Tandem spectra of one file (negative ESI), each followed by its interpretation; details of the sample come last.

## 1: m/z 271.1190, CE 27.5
69.0108:11 69.0150:31 125.0248:8[C6H5O3-] 183.1393:100[C11H19O2- (C2O4 lost)] 185.1853:4 227.1290:40[C12H19O4- (CO2 lost)] 227.1654:13 239.7602:4 253.0517:5 253.1450:5
Call: The ion is C13H19O6-. Estimated probability 0.91.
Chance of each structure for C13H20O6 [M-H]-: tensyuic acid C, C=C(C(=O)O)C(CCCCCC(=O)OCC)C(=O)O: 0.12; Asperitaconic acid B, C=C(C(=O)O)C(CCCCCCOC(C)=O)C(=O)O: 0.04; other: 0.84

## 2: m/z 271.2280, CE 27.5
116.9288:1 204.8597:1 223.2065:3[C15H27O- (CH4O2 lost)] 225.2225:58[C15H29O- (CH2O2 lost)] 226.2257:3 253.2191:1 271.2279:100[C16H31O3- precursor]
Call: The ion is C16H31O3-. Class: Fatty Acyls. Estimated probability 1.00.

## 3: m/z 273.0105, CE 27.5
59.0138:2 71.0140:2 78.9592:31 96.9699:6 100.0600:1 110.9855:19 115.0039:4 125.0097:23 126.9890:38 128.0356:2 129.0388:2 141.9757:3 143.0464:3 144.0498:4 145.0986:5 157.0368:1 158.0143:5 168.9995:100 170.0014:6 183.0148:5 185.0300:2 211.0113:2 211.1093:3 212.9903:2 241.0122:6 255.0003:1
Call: No confident match or formula.

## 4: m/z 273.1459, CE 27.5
59.0137:1 71.0138:4 82.0296:1 82.0664:2 84.0456:3 128.0355:100[C5H6NO3-] 129.0388:2 129.1035:1 130.0875:48[C6H12NO2-] 139.0878:4[C7H11N2O-] 141.1039:2 167.1192:1 169.0983:8[C8H13N2O2-] 169.1342:4 179.1188:3 197.1299:8[C10H17N2O2- (C2H4O3 lost)] 230.0826:1 241.1195:36[C11H17N2O4- (CH4O lost)] 242.1227:2 244.0654:1 273.1462:12[C12H21N2O5- precursor]
Call: Ion C12H21N2O5-, likely [M-H]- of C12H22N2O5; structure open. Class: Carboxylic acids and derivatives. Estimated probability 0.99.
Chance of each structure for C12H22N2O5 [M-H]-: COC(=O)C(CCC(=O)O)NC(=O)C(N)CC(C)C (in silico): 0.12; other: 0.88

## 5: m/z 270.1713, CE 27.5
57.0344:1 81.0346:9[C5H5O-] 83.0503:1 95.0505:2[C6H7O-] 97.0659:24[C6H9O-] 99.0454:1 99.0816:1 113.0973:1 139.0766:1 141.0553:1 150.1208:1 153.1285:5[C10H17O-] 154.0877:1 157.0871:20[C8H13O3-] 172.0979:1 179.1078:6[C11H15O2- (C3H9NO2 lost)] 190.9542:1 195.1025:1 197.1184:42[C11H17O3- (C3H7NO lost)] 198.1206:1 209.1180:2[C12H17O3- (C2H7NO lost)] 235.1344:6[C14H19O3- (H2O + NH3 lost)] 252.1604:3[C14H22NO3- (H2O lost)] 270.1711:100[C14H24NO4- precursor]
Call: Ion C14H24NO4-, likely [M-H]- of C14H25NO4; structure open. Estimated probability 0.89.

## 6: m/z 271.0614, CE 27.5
58.9391:1 65.0033:7[C4HO-] 68.9980:1 83.0502:1 95.0138:4[C5H3O2-] 96.9931:1 108.0219:2 109.0294:1 111.0089:9[C5H3O3-] 123.0091:2 124.0167:18[C6H4O3-•] 125.0248:1 136.0172:4 136.9882:9 139.0039:14 152.0117:16[C7H4O4-•] 156.0066:6[C6H4O5-•] 157.0657:2[C11H9O-] 166.9983:5 169.0666:1 171.0816:2[C12H11O- (C3O4 lost)] 173.0607:5[C11H9O2- (C4H2O3 lost)] 181.0664:2 185.0610:2[C12H9O2- (C3H2O3 lost)] 193.0131:1 197.0610:1 201.0558:2 209.0604:2 213.1505:2 225.0557:9[C14H9O3- (CH2O2 lost)] 227.0710:3[C14H11O3- (CO2 lost)] 229.0518:1 243.0663:49[C14H11O4- (CO lost)] 244.0698:3 253.0499:9 271.0613:100[C15H11O5- precursor]
Call: The ion is C15H11O5-. Estimated probability 1.00.

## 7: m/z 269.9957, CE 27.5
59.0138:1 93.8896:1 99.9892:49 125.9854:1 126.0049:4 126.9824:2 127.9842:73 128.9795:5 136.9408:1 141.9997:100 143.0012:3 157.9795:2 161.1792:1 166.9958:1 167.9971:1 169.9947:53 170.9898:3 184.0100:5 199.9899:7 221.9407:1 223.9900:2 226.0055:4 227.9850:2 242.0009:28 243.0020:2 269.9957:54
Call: Unassigned.

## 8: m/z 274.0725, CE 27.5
81.0346:13[C5H5O-] 92.0506:1 108.0457:2 121.0535:2 124.0405:3 125.0244:2 132.0456:3 136.0404:6[C7H6NO2-] 148.0405:15[C8H6NO2-] 149.0488:7 150.0561:6[C8H8NO2-] 156.0816:2 157.0535:7 161.0611:3 168.0464:1 169.0532:4 171.0688:2 172.0771:26[C11H10NO-] 173.0801:2 174.0925:12[C11H12NO- (C3O4 lost)] 182.0609:12[C12H8NO- (C2H4O4 lost)] 184.0768:8[C12H10NO- (C2H2O4 lost)] 197.0483:9 200.0719:40[C12H10NO2- (C2H2O3 lost)] 201.0773:2 202.0881:8[C12H12NO2- (C2O3 lost)] 210.0559:2 211.0638:3 212.0720:51[C13H10NO2- (CH2O3 lost)] 213.0750:3 218.0831:2 226.0515:1 230.0824:100[C13H12NO3- (CO2 lost)] 231.0849:4 244.0599:2 274.0722:3[C14H12NO5- precursor]
Call: Ion C14H12NO5-, likely [M-H]- of C14H13NO5; structure open. Estimated probability 0.98.

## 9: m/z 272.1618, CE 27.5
82.0664:1 87.0565:9[C3H7N2O-] 88.0405:100[C3H6NO2-] 89.0439:1 97.0409:5[C4H5N2O-] 115.0878:1 140.1087:1 153.1034:3 155.1193:5[C8H15N2O-] 157.1346:8[C8H17N2O-] 183.1140:18[C9H15N2O2- (C3H7NO2 lost)] 186.1614:1 228.1718:7[C11H22N3O2- (CO2 lost)] 272.1615:48[C12H22N3O4- precursor]
Call: Ion C12H22N3O4-, likely [M-H]- of C12H23N3O4; structure open. Estimated probability 0.98.

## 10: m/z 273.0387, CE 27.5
78.9591:92[O3P-] 96.9698:5[H2O4P-] 110.9855:66[CH4O4P-] 241.0121:19[C6H10O8P- (CH4O lost)] 273.0384:100[C7H14O9P- precursor]
Call: Ion C7H14O9P-, likely [M-H]- of C7H15O9P; structure open. Estimated probability 1.00.
Chance of each structure for C7H15O9P [M-H]-: COP(=O)(O)OC1C(O)C(O)C(O)C(O)C1O: 0.47; COP(=O)(O)OC1OC(CO)C(O)C(O)C1O: 0.13; COP(=O)(O)OCC1OC(O)C(O)C(O)C1O: 0.04; other: 0.36

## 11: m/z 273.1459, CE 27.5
58.0298:2 59.0138:1 70.0297:1 73.0408:4[C2H5N2O-] 87.0450:1 98.0249:9[C4H4NO2-] 115.0511:1 122.0609:1 130.0875:100[C6H12NO2-] 131.0908:3 141.1029:1 143.1191:93[C7H15N2O-] 144.1224:2 171.1617:1 185.1297:9[C9H17N2O2- (C3H4O3 lost)] 187.1087:3 228.0908:2 229.1194:94[C10H17N2O4- (C2H4O lost)] 230.1233:4 243.1136:3
Call: Ion C12H21N2O5-, likely [M-H]- of C12H22N2O5; structure open. Class: Carboxylic acids and derivatives. Estimated probability 0.99.
Chance of each structure for C12H22N2O5 [M-H]-: CCC(C)C(NC(=O)C(NC(C)=O)C(C)O)C(=O)O (in silico): 0.07; CC(=O)NC(C(=O)NC(CC(C)C)C(=O)O)C(C)O (in silico): 0.03; other: 0.90

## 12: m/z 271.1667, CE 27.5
58.0298:4 68.8870:4 83.0499:5[C5H7O-] 126.1465:4 130.0875:100[C6H12NO2-] 140.0719:10[C7H10NO2-] 169.0474:4 178.0606:4 185.1658:68[C10H21N2O- (C3H2O3 lost)] 227.1777:7[C12H23N2O2- (CO2 lost)] 229.1553:5[C11H21N2O3- (C2H2O lost)] 271.1667:84[C13H23N2O4- precursor]
Call: Ion C13H23N2O4-, likely [M-H]- of C13H24N2O4; structure open. Class: Carboxylic acids and derivatives. Estimated probability 0.99.

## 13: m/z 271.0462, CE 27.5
59.0136:3 71.0138:4[C3H3O2-] 72.9932:9[C2HO3-] 79.0555:7[C6H7-] 81.0347:4[C5H5O-] 88.0407:8 97.0296:4[C5H5O2-] 99.0090:9[C4H3O3-] 107.0504:100[C7H7O-] 108.0219:11[C6H4O2-•] 109.0297:35[C6H5O2-] 109.0659:3 111.0453:4[C6H7O2-] 115.0035:4 116.0720:6 121.0300:3 122.0375:3 123.0456:11[C7H7O2-] 133.0143:4[C4H5O5-] 133.0299:4 135.0455:20[C8H7O2-] 139.0766:15[C8H11O2-] 149.0610:19[C9H9O2-] 151.0402:28[C8H7O3-] 152.9599:5 161.0609:9 170.9708:6 183.0664:39[C9H11O4- (C2O4 lost)] 195.0301:19[C9H7O5- (C2H4O3 lost)] 210.9914:3 227.0563:13[C10H11O6- (CO2 lost)] 230.0526:5 239.0195:4 241.0509:5 242.0587:26 271.0491:11[C11H11O8- precursor]
Call: Ion C11H11O8-, likely [M-H]- of C11H12O8; structure open. Estimated probability 0.99.

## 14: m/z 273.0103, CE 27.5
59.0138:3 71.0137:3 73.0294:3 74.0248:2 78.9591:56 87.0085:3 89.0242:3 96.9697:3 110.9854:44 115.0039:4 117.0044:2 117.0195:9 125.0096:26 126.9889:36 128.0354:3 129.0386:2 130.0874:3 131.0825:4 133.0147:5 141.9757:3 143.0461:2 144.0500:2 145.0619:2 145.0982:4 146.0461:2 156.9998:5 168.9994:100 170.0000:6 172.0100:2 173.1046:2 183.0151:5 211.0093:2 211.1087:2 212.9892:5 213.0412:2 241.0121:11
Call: No annotation.

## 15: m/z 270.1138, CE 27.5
117.0347:28[C8H5O-] 121.0295:1 127.8346:1 132.0627:1 145.0296:100[C9H5O2-] 146.0331:4 153.0507:1 270.1130:11[C16H16NO3- precursor]
Call: Ion C16H16NO3-, likely [M-H]- of C16H17NO3; structure open. Estimated probability 0.91.
Chance of each structure for C16H17NO3 [M-H]-: N-cyclohexyl-2-oxochromene-3-carboxamide, O=C(NC1CCCCC1)c1cc2ccccc2oc1=O: 0.27; other: 0.73

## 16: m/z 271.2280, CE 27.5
61.9882:1 202.9871:1 211.2070:2[C14H27O- (C2H4O2 lost)] 225.2226:1[C15H29O- (CH2O2 lost)] 253.2178:1[C16H29O2- (H2O lost)] 269.2125:1 271.2280:100[C16H31O3- precursor]
Call: The ion is C16H31O3-. Estimated probability 1.00.

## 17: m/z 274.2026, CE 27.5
57.0343:1[C3H5O-] 59.0137:1[C2H3O2-] 71.0138:1[C3H3O2-] 71.0502:4[C4H7O-] 74.0247:1[C2H4NO2-] 83.0504:1[C5H7O-] 85.0659:4[C5H9O-] 87.0451:1[C4H7O2-] 87.0564:1 99.0816:1[C6H11O-] 100.0770:1[C5H10NO-] 101.0721:1 114.0926:1[C6H12NO-] 116.9286:1 119.0504:6[C8H7O-] 127.0518:1 127.1125:4[C8H15O-] 139.1132:1[C9H15O-] 145.0618:2 155.1078:1[C9H15O2-] 157.1234:1[C9H17O2-] 186.1492:1 210.1862:1[C13H24NO- (CH2O2 + H2O lost)] 226.1808:1 228.1967:4[C13H26NO2- (CH2O2 lost)] 256.1669:1 256.1920:10[C14H26NO3- (H2O lost)] 272.1879:2 274.2025:100[C14H28NO4- precursor]
Call: The ion is C14H28NO4-. Estimated probability 0.99.

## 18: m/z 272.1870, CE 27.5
59.0138:7[C2H3O2-] 70.0296:1[C3H4NO-] 71.0137:1[C3H3O2-] 83.0501:1[C5H7O-] 94.0662:1[C6H8N-] 97.0659:1[C6H9O-] 99.0817:5[C6H11O-] 108.0819:1[C7H10N-] 113.0972:2[C7H13O-] 125.0614:1[C7H9O2-] 126.0923:1[C7H12NO-] 143.0714:1[C7H11O3-] 153.1284:2[C10H17O-] 157.0872:1[C8H13O3-] 197.1181:1[C11H17O3- (C3H9NO lost)] 212.1656:1[C12H22NO2- (C2H4O2 lost)] 236.1651:1[C14H22NO2- (2 H2O lost)] 254.1763:3[C14H24NO3- (H2O lost)] 270.1714:1 272.1868:100[C14H26NO4- precursor]
Call: Ion C14H26NO4-, likely [M-H]- of C14H27NO4; structure open. Estimated probability 0.98.
Chance of each structure for C14H27NO4 [M-H]-: CC1NC(CC(O)CCCCCC(=O)O)CCC1O (in silico): 0.20; other: 0.80
